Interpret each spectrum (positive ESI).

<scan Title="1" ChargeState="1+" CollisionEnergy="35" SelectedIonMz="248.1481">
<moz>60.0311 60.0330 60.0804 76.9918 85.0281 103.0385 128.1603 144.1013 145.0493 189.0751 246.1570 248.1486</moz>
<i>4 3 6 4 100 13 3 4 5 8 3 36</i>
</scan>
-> C11H21NO5, seen as [M+H]+: CAR 4:0;O. Elutes at 7.7 min.
Peaks: 248.1486: C11H22NO5+ (precursor); 189.0751: C8H13O5+; 144.1013: C7H14NO2+; 103.0385: C4H7O3+; 85.0281: C4H5O2+; 60.0804: C3H10N+

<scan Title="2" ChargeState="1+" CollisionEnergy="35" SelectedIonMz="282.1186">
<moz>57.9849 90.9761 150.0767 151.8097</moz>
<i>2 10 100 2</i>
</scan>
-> The ion is C11H16N5O4+. Elutes at 9.0 min.
Peaks: 150.0767: C6H8N5+

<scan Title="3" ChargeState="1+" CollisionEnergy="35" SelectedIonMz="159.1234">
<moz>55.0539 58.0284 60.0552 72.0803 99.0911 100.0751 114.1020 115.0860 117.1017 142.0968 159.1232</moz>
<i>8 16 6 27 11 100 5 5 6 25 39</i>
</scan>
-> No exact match. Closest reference: a known compound, C=CC(=O)NCCCCN=C(N)N ([M+H]+ 185.1397), shifted by -26.0157 (-C2H2). Likely C6H14N4O, observed as [M+H]+. Most simply C2H2 fewer, position undetermined. The link is tentative. Elutes at 7.5 min.
Peaks: 159.1232: C6H15N4O+ (precursor); 142.0968: C6H12N3O+; 117.1017: C5H13N2O+; 115.0860: C5H11N2O+; 114.1020: C5H12N3+; 100.0751: C5H10NO+; 99.0911: C5H11N2+; 72.0803: C4H10N+; 58.0284: C2H4NO+

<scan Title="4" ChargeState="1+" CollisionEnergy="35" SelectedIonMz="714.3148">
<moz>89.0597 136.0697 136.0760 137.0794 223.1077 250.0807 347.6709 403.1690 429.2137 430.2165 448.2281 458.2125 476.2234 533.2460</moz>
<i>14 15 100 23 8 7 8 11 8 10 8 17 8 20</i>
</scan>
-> Formula C36H40FN9O6 ([M+H]+), rings plus double bonds: 21. No structure assigned. Elutes at 7.5 min.
Peaks: 250.0807: C11H12N3O4+; 223.1077: C8H16FN2O4+; 136.0760: C5H11FNO2+

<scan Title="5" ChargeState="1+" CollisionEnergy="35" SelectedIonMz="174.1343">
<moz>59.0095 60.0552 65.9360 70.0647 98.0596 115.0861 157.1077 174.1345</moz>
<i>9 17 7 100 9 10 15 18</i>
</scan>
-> C6H16N5O+; most likely C6H15N5O as [M+H]+. No structure assigned. Elutes at 12.0 min.
Candidates for C6H15N5O [M+H]+, with the chance of each: 2-amino-5-carbamimidamidopentanimidic acid, N=C(N)NCCCC(N)C(N)=O (0.44); not listed (0.56)
Peaks: 174.1345: C6H16N5O+ (precursor); 157.1077: C6H13N4O+; 115.0861: C5H11N2O+; 70.0647: C4H8N+

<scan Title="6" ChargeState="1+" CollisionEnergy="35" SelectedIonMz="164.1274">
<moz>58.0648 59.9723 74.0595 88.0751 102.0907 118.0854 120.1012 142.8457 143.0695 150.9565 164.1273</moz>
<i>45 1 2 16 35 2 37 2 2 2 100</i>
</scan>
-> The ion is C7H18NO3+. Class: Organonitrogen compounds. Elutes at 7.6 min.
Peaks: 164.1273: C7H18NO3+ (precursor); 120.1012: C5H14NO2+; 118.0854: C5H12NO2+; 102.0907: C5H12NO+; 88.0751: C4H10NO+; 58.0648: C3H8N+

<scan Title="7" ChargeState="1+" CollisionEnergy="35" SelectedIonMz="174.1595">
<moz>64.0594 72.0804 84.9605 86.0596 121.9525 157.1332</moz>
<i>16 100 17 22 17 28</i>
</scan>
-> C8H20N3O+; most likely C8H19N3O as [M+H]+. No structure assigned. Class: Carboxylic acids and derivatives. Elutes at 11.1 min.
Candidates for C8H19N3O [M+H]+, with the chance of each: N-[3-(4-aminobutylamino)propyl]formamide, NCCCCNCCCNC=O (in silico) (0.09); NCCCCN(C=O)CCCN (in silico) (0.06); NCCCNCCCCNC=O (in silico) (0.03); not listed (0.82)
Peaks: 157.1332: C8H17N2O+; 86.0596: C4H8NO+; 72.0804: C4H10N+

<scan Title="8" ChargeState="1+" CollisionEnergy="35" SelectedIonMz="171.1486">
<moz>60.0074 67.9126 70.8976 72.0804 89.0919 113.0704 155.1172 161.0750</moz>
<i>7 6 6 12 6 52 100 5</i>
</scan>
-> The ion is C9H19N2O+. Elutes at 8.2 min.
Peaks: 155.1172: C8H15N2O+; 113.0704: C5H9N2O+; 72.0804: C4H10N+

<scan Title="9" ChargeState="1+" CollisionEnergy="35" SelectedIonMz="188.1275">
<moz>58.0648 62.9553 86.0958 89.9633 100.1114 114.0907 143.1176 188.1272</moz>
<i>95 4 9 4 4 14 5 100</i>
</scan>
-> The ion is C9H18NO3+. Elutes at 7.9 min.
Candidates for C9H18NO3 [M]+, with the chance of each: (4,4-dimethylmorpholin-4-ium-2-yl) propanoate, CCC(=O)OC1C[N+](C)(C)CCO1 (0.22); not listed (0.78)
Peaks: 188.1272: C9H18NO3+ (precursor); 114.0907: C6H12NO+; 100.1114: C6H14N+; 86.0958: C5H12N+; 58.0648: C3H8N+

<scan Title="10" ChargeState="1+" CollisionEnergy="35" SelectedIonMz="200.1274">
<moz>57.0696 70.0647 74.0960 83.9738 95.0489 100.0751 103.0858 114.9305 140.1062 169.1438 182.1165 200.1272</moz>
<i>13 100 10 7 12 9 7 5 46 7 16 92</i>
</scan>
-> The ion is C10H18NO3+. Elutes at 7.5 min.
Peaks: 200.1272: C10H18NO3+ (precursor); 182.1165: C10H16NO2+; 140.1062: C8H14NO+; 100.0751: C5H10NO+; 95.0489: C6H7O+; 74.0960: C4H12N+; 70.0647: C4H8N+; 57.0696: C4H9+

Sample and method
Species: Homo sapiens
MS platform: Obitrap ID-X Tribrid
Material: tibial bone
Clinical group: deceased body donor
Method: HILIC, positive ESI, metabolomics
Time: 2-10 days (fresh, pre-placement)
Decomposition stage: Fresh
Project: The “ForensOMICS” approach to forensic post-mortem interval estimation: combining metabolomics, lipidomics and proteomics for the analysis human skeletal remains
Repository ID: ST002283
